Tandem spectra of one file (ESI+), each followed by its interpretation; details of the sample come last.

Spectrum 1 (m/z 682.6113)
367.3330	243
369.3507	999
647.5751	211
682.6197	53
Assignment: [M+NH4]+ of CE 18:2;O, C45H76O3. Observed at 9.4 min.
Fragment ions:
  682.6197 precursor
  647.5751 C45H75O2+ loss of H2O + NH3
  369.3507 C27H45+

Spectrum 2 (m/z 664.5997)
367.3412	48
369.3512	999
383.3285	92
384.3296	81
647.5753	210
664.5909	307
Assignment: Level 3: CE 18:3 | C45H74O2 | [M+NH4]+. Double-bond position and branching are not determined. Observed at 9.4 min.
Fragment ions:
  647.5753 C45H75O2+ loss of NH3
  383.3285 C27H43O+
  369.3512 C27H45+

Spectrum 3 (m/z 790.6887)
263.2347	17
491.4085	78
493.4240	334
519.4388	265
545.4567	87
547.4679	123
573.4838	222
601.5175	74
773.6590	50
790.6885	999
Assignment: [M+NH4]+ of TG 46:3, C49H88O6 (rule-based lipid annotation). Observed at 9.6 min.
Fragment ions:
  790.6885 precursor
  601.5175 C39H69O4+ loss of C10H23NO2
  573.4838 C37H65O4+
  545.4567 C35H61O4+
  519.4388 C33H59O4+
  493.4240 C31H57O4+
  491.4085 C31H55O4+

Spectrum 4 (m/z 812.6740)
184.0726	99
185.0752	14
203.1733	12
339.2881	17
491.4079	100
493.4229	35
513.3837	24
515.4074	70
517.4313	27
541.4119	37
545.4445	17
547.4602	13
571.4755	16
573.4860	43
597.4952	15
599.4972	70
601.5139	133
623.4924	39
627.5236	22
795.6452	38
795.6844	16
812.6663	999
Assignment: Formula only (level 4): ion C51H90NO6+; adduct uncertain. Observed at 9.4 min.
Fragment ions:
  795.6452 C51H87O6+ loss of NH3
  627.5236 C40H69NO4+•
  623.4924 C40H65NO4+•
  573.4860 C37H65O4+
  571.4755 C37H63O4+
  545.4445 C34H59NO4+•
  541.4119 C34H55NO4+•
  515.4074 C33H55O4+
  513.3837 C32H51NO4+•
  493.4229 C31H57O4+
  491.4079 C31H55O4+
  339.2881 C21H39O3+
  184.0726 C9H12O4+•

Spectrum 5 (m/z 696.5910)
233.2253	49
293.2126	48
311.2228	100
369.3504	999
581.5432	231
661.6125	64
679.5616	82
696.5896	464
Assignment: Likely formula C45H74O4 ([M+NH4]+, ion C45H78NO4+). Observed at 9.4 min.
Fragment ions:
  696.5896 precursor
  679.5616 C45H75O4+ loss of NH3
  369.3504 C27H45+
  311.2228 C18H31O4+
  293.2126 C18H29O3+
  233.2253 C17H29+

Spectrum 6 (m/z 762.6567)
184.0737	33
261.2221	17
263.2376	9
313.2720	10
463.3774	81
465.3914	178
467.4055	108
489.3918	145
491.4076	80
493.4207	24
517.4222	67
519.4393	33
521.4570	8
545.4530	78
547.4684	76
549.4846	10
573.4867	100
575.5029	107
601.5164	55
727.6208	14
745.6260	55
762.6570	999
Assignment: Ion formula C47H88NO6+; adduct and structure open. Observed at 9.4 min.
Fragment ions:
  762.6570 precursor
  727.6208 C47H83O5+ loss of H2O + NH3
  601.5164 C39H69O4+ loss of C8H19NO2
  575.5029 C37H67O4+ loss of C10H21NO2
  573.4867 C37H65O4+ loss of C10H23NO2
  549.4846 C35H65O4+
  547.4684 C35H63O4+
  545.4530 C35H61O4+
  521.4570 C33H61O4+
  519.4393 C33H59O4+
  517.4222 C33H57O4+
  491.4076 C31H55O4+
  489.3918 C31H53O4+
  465.3914 C29H53O4+
  463.3774 C29H51O4+
  313.2720 C19H37O3+
  263.2376 C18H31O+
  261.2221 C18H29O+
  184.0737 C9H12O4+•

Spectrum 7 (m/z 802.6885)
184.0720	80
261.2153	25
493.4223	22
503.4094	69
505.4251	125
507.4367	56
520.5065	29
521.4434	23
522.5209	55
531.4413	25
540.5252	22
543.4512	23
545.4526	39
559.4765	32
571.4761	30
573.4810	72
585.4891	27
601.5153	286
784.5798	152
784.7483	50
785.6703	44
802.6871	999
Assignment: triacylglycerol; TG 47:4; C50H88O6; [M+NH4]+. Observed at 9.6 min.
Fragment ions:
  802.6871 precursor
  785.6703 C50H89O6+ loss of NH3
  601.5153 C39H69O4+
  585.4891 C38H65O4+
  571.4761 C37H63O4+
  545.4526 C35H61O4+
  531.4413 C34H59O4+
  522.5209 C34H68NO2+
  520.5065 C34H66NO2+
  505.4251 C32H57O4+
  503.4094 C32H55O4+
  493.4223 C31H57O4+

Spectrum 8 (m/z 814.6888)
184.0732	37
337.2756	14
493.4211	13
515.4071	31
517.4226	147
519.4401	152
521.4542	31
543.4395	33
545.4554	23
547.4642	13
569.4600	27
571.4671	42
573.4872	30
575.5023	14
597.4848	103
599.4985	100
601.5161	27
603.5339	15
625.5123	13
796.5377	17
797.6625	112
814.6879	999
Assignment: Lipid: TG 48:5 (C51H88O6, [M+NH4]+). Observed at 9.5 min.
Fragment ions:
  814.6879 precursor
  797.6625 C51H89O6+ loss of NH3
  603.5339 C39H71O4+
  601.5161 C39H69O4+
  597.4848 C39H65O4+
  575.5023 C37H67O4+
  573.4872 C37H65O4+
  569.4600 C37H61O4+
  545.4554 C35H61O4+
  543.4395 C35H59O4+
  521.4542 C33H61O4+
  519.4401 C33H59O4+
  517.4226 C33H57O4+
  515.4071 C33H55O4+
  337.2756 C21H37O3+

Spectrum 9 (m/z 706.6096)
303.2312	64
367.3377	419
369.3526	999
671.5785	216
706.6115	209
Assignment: [M+NH4]+ of CE 20:4;O, C47H76O3. Observed at 9.3 min.
Fragment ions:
  706.6115 precursor
  671.5785 C47H75O2+ loss of H2O + NH3
  369.3526 C27H45+
  367.3377 C27H43+
  303.2312 C20H31O2+

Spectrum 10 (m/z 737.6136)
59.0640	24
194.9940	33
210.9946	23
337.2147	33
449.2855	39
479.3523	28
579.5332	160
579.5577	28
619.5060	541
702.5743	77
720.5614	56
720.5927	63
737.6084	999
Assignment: Unknown. Observed at 9.1 min.

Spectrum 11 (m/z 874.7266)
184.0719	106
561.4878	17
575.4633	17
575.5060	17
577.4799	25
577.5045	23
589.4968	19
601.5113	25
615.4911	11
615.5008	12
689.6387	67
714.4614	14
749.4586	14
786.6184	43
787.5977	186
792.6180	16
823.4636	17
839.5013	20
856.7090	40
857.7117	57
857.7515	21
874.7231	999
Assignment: [M+H]+ of PC 42:0, C50H100NO8P (rule-based lipid annotation). Observed at 9.2 min.
Fragment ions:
  874.7231 precursor
  589.4968 C34H70O5P+
  184.0719 C9H12O4+•

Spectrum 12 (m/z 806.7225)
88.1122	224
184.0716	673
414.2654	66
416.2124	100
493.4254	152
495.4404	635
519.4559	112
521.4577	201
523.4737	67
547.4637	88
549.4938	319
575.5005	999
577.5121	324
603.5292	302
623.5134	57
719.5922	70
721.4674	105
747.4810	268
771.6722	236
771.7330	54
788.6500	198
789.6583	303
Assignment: Formula only (level 4): ion C50H96NO6+; adduct uncertain. Observed at 9.3 min.
Fragment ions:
  575.5005 C37H67O4+
  523.4737 C33H63O4+
  521.4577 C33H61O4+
  495.4404 C31H59O4+
  493.4254 C31H57O4+
  88.1122 C5H14N+

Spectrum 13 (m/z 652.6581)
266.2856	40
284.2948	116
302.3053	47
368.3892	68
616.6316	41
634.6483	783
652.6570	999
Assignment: C42H85NO3, seen as [M+H]+: Cer 42:0;O2. Observed at 9.1 min.
Fragment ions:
  652.6570 precursor
  634.6483 C42H84NO2+ loss of H2O
  368.3892 C24H50NO+
  302.3053 C18H40NO2+
  284.2948 C18H38NO+
  266.2856 C18H36N+

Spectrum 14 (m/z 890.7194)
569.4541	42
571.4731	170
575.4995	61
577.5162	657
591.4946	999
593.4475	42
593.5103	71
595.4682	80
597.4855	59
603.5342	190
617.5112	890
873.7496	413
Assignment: Best ion formula, uncertain: C57H96NO6+. Observed at 9.6 min.
Fragment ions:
  617.5112 C39H69O5+
  603.5342 C39H71O4+
  597.4855 C39H65O4+
  595.4682 C39H63O4+
  593.5103 C37H69O5+
  591.4946 C37H67O5+
  577.5162 C37H69O4+
  575.4995 C37H67O4+
  571.4731 C37H63O4+
  569.4541 C37H61O4+

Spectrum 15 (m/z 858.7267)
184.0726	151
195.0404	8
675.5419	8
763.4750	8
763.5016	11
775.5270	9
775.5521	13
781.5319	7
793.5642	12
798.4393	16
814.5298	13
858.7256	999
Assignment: Level 3: PC O-42:1 | C50H100NO7P | [M+H]+. Sum composition; the individual chains are not resolved. Observed at 9.2 min.
Fragment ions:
  858.7256 precursor
  195.0404 C6H12O5P+
  184.0726 C5H15NO4P+

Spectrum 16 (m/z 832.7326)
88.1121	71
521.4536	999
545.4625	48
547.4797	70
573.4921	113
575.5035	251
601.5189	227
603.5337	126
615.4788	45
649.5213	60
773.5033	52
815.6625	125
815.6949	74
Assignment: triacylglycerol; TG 49:3; C52H94O6; [M+NH4]+. Observed at 9.4 min.
Fragment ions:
  603.5337 C39H71O4+
  601.5189 C39H69O4+
  575.5035 C37H67O4+
  573.4921 C37H65O4+
  521.4536 C33H61O4+
  88.1121 C5H14N+

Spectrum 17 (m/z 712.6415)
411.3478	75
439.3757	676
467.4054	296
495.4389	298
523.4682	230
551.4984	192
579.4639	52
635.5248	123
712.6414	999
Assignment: [M+NH4]+ of TG 40:0, C43H82O6 (rule-based lipid annotation). Observed at 9.5 min.
Fragment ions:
  712.6414 precursor
  495.4389 C31H59O4+
  439.3757 C27H51O4+
  411.3478 C25H47O4+

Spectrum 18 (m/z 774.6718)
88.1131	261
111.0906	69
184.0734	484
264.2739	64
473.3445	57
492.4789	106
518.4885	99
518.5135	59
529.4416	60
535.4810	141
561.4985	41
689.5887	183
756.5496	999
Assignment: Unknown. Observed at 9.5 min.

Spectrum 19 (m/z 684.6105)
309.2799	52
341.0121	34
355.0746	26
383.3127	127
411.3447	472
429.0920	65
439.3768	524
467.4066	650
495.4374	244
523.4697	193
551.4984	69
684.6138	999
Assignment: [M+NH4]+ of TG 38:0, C41H78O6 (rule-based lipid annotation). Observed at 9.2 min.
Fragment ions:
  684.6138 precursor
  523.4697 C33H63O4+ loss of C8H19NO2
  495.4374 C31H59O4+ loss of C10H23NO2
  467.4066 C29H55O4+
  439.3768 C27H51O4+
  411.3447 C25H47O4+
  309.2799 C20H37O2+

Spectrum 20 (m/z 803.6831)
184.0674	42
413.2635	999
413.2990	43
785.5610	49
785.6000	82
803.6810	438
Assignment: Ion formula C49H91N2O6+; adduct and structure open. Another ion of the same compound would help confirm this. Observed at 9.4 min.
Fragment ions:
  803.6810 precursor
  413.2990 C22H41N2O5+
  413.2635 C21H37N2O6+

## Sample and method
Source: Homo sapiens
Sample: time: visit 3; material: plasma; clinical group: metabolic syndrome
Dataset: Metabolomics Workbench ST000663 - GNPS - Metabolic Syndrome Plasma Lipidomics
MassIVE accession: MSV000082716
